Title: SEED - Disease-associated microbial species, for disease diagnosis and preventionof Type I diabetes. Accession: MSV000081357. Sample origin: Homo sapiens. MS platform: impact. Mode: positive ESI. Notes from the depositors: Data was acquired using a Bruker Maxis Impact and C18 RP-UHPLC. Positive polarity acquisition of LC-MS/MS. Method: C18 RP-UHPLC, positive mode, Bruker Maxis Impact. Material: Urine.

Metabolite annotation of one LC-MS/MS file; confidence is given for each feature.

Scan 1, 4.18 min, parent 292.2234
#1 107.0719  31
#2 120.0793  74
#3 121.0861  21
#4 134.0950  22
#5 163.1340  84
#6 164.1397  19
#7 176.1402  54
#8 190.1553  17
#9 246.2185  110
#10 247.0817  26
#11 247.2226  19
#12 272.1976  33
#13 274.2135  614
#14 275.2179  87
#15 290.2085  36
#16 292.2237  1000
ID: Main product ions: 274.2135 C18H28NO+, 246.2185 C17H28N+. Likely formula C18H29NO2 ([M+H]+, ion C18H30NO2+).

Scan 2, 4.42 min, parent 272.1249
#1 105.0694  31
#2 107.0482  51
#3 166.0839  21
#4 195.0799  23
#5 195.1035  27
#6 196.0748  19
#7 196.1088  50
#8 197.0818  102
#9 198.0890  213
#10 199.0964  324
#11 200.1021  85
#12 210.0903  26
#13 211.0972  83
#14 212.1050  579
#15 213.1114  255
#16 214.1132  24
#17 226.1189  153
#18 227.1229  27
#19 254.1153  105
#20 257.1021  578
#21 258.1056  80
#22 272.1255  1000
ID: Main product ions: 254.1153 C16H16NO2+, 212.1050 C14H14NO+, 198.0890 C13H12NO+. Likely formula C16H17NO3 ([M+H]+, ion C16H18NO3+).

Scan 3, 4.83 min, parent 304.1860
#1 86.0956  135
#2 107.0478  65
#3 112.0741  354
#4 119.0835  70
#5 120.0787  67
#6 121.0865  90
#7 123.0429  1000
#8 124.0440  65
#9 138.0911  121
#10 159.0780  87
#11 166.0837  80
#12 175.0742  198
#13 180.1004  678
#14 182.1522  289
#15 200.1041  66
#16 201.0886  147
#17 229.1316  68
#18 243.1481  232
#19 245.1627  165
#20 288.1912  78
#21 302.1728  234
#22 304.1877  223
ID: Assigned ions: 201.0886 C13H13O2+, 182.1522 C11H20NO+, 180.1004 C10H14NO2+, 175.0742 C11H11O2+, 123.0429 C7H7O2+, 112.0741 C6H10NO+. Ion formula C18H26NO3+; adduct and structure open.

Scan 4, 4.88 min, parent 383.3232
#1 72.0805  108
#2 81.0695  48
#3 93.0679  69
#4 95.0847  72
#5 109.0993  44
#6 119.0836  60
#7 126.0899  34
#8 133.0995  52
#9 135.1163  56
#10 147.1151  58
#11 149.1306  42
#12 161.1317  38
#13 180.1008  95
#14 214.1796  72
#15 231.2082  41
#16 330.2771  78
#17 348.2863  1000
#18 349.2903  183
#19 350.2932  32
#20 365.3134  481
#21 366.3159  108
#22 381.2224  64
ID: Likely formula C22H42N2O3 ([M+H]+, ion C22H43N2O3+).

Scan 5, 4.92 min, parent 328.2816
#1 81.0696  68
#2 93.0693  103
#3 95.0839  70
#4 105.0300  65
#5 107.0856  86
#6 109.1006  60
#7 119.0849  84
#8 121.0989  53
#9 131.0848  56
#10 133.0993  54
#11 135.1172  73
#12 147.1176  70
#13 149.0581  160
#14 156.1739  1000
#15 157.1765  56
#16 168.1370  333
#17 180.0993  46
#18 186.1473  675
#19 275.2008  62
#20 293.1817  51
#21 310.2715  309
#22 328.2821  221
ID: Fragment formulas: 310.2715 C19H36NO2+, 186.1473 C10H20NO2+, 168.1370 C10H18NO+, 156.1739 C10H22N+. Formula C19H37NO3 ([M+H]+), rings plus double bonds: 2. No structure assigned.

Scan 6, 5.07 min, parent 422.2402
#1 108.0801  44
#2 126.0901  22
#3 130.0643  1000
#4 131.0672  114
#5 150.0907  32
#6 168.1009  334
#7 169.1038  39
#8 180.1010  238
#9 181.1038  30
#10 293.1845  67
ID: Fragment formulas: 293.1845 C16H25N2O3+, 180.1010 C10H14NO2+, 168.1009 C9H14NO2+, 130.0643 C9H8N+, 108.0801 C7H10N+. Likely formula C25H31N3O3 ([M+H]+, ion C25H32N3O3+).

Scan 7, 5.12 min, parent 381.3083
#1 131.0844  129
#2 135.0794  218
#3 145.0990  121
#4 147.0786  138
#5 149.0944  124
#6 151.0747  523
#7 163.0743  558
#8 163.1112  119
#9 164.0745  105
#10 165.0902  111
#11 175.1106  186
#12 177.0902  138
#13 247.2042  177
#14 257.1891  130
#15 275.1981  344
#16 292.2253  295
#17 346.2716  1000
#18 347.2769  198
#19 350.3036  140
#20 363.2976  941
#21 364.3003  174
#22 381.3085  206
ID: Fragment formulas: 363.2976 C22H39N2O2+, 346.2716 C22H36NO2+. Best ion formula, uncertain: C22H41N2O3+.

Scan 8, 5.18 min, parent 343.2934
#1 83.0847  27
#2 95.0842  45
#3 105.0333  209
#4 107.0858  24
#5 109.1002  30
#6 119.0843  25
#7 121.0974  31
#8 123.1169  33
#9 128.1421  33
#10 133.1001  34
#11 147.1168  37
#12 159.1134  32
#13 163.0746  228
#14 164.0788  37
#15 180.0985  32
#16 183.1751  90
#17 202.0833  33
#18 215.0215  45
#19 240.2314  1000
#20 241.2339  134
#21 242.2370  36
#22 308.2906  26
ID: Fragments: 240.2314 C15H30NO+, 163.0746 C10H11O2+. Ion formula C19H39N2O3+; adduct and structure open. Class: Carboxylic acids and derivatives.

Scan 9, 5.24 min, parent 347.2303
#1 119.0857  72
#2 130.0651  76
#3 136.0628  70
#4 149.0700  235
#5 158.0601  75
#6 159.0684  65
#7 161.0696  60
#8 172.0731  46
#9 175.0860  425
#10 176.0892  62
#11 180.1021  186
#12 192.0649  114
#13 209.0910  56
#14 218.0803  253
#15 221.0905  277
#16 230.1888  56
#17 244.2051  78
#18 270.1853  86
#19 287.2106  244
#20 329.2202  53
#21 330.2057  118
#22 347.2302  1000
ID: Assigned ions: 287.2106 C18H27N2O+, 221.0905 C11H13N2O3+, 218.0803 C12H12NO3+, 180.1021 C10H14NO2+, 175.0860 C10H11N2O+, 149.0700 C8H9N2O+. Likely formula C20H30N2O3 ([M+H]+, ion C20H31N2O3+).

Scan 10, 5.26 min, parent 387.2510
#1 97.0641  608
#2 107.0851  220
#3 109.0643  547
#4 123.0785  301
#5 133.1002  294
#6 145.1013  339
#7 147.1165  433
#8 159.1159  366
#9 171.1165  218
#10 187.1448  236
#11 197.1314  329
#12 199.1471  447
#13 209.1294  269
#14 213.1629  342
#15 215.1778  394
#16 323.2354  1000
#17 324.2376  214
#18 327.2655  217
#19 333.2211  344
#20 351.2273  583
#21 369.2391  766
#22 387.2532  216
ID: Peaks explained: 369.2391 C24H33O3+, 323.2354 C23H31O+. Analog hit: 12-Ketolithocholic acid | CC(CCC(=O)O)C1CCC2C3CCC4CC(O)CCC4(C)C3CC(=O)C12C | [M+H-H2O]+ | delta +13.9793 | +O -H2. (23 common, 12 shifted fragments) That gives C24H35O4+. The link is tentative.

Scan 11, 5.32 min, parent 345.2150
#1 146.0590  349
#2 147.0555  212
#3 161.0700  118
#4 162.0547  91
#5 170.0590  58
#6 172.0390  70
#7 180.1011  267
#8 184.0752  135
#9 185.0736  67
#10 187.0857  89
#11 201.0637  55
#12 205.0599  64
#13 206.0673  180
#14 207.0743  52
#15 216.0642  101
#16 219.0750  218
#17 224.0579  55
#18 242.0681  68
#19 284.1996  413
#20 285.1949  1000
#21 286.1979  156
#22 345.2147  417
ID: Assigned ions: 285.1949 C18H25N2O+, 284.1996 C19H26NO+, 219.0750 C11H11N2O3+, 180.1011 C10H14NO2+, 147.0555 C8H7N2O+, 146.0590 C9H8NO+. Likely formula C20H28N2O3 ([M+H]+, ion C20H29N2O3+).

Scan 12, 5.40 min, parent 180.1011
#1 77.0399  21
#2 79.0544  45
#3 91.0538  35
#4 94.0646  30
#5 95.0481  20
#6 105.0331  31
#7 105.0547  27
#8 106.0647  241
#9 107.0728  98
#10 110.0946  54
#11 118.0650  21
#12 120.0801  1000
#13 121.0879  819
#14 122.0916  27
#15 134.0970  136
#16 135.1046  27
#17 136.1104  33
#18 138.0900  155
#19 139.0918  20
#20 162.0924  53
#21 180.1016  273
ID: Peaks explained: 138.0900 C8H12NO+, 134.0970 C9H12N+, 120.0801 C8H10N+, 106.0647 C7H8N+. Ion formula C10H14NO2+; adduct and structure open. Class: Pyridines and derivatives.

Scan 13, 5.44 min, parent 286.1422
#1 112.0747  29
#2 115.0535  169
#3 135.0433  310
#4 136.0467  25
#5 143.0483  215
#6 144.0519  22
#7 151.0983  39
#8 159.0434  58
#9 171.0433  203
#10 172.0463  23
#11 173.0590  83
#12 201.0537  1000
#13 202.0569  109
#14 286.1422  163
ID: The precursor loses C5H11N (piperidine) to 201.0537. Piperine, C17H19NO3, [M+H]+, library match (level 2). SMILES O=C(C=CC=Cc1ccc2c(c1)OCO2)N1CCCCC1. Compound class: Alkaloids and derivatives.

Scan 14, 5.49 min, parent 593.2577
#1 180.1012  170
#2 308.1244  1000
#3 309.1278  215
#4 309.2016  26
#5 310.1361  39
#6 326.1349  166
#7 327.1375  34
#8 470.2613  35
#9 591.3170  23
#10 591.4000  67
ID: Ion formula C34H38N2NaO6+; adduct and structure open.

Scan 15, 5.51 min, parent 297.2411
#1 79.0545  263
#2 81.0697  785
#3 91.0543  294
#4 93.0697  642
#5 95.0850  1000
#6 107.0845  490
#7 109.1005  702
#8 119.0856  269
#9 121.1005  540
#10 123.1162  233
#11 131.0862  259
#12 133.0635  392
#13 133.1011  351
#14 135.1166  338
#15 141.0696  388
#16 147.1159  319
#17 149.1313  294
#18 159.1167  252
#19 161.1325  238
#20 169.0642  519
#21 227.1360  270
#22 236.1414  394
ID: Fragments: 95.0850 C7H11+, 81.0697 C6H9+. Ion formula C18H33O3+; adduct and structure open.

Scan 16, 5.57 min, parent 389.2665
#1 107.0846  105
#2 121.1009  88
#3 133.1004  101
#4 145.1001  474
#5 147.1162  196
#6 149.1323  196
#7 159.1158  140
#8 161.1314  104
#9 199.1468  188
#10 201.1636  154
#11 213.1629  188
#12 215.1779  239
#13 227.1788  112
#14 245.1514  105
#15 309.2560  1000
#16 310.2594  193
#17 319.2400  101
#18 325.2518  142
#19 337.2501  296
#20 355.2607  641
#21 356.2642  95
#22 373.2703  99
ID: Fragments: 309.2560 C23H33+, 145.1001 C11H13+. Ion formula C24H37O4+; adduct and structure open. Class: Steroids and steroid derivatives.
Possible structures (probability): 3,12-Diketocholanic acid, CC(CCC(=O)O)C1CCC2C3CCC4CC(=O)CCC4(C)C3CC(=O)C12C as [M+H]+, p=0.06 | 3-alpha-7-beta-12-keto, CC(CCC(=O)O)C1CCC2C3C(O)CC4CC(O)CCC4(C)C3CC(=O)C12C as [M+H-H2O]+, p=0.05 | none of these, p=0.89

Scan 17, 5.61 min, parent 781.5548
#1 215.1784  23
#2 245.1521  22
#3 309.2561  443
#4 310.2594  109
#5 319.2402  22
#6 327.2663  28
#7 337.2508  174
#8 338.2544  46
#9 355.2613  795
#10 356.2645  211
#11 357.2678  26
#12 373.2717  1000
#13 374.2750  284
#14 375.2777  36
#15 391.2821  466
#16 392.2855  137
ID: Fragments: 391.2821 C24H39O4+, 373.2717 C24H37O3+, 355.2613 C24H35O2+, 309.2561 C23H33+. Ion formula C48H77O8+; adduct and structure open. Class: Steroids and steroid derivatives.

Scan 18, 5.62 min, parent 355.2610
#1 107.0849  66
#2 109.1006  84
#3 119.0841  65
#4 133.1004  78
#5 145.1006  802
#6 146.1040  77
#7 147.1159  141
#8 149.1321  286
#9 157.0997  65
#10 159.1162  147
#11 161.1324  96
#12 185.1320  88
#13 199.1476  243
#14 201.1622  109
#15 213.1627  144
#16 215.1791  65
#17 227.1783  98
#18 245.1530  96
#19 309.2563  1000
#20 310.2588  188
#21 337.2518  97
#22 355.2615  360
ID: Main product ions: 309.2563 C23H33+, 199.1476 C15H19+, 149.1321 C11H17+, 145.1006 C11H13+. Ion formula C24H35O2+; adduct and structure open. Class: Steroids and steroid derivatives. Possibly formed in the source.

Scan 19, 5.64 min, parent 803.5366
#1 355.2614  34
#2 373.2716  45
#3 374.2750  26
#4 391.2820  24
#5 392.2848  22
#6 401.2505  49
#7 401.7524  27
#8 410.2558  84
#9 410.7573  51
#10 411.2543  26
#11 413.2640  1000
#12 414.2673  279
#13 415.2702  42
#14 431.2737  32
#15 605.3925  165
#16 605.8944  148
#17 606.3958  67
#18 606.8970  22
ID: Ion formula C48H76NaO8+; adduct and structure open. Class: Steroids and steroid derivatives.

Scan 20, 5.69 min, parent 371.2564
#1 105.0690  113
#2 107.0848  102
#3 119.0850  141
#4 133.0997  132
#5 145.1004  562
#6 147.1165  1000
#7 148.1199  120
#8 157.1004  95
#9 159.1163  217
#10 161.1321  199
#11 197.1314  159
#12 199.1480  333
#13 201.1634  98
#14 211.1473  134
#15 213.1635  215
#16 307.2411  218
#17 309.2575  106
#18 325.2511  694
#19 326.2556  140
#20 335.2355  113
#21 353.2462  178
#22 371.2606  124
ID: Main product ions: 325.2511 C23H33O+, 199.1480 C15H19+, 147.1165 C11H15+, 145.1004 C11H13+. Ion formula C24H35O3+; adduct and structure open.
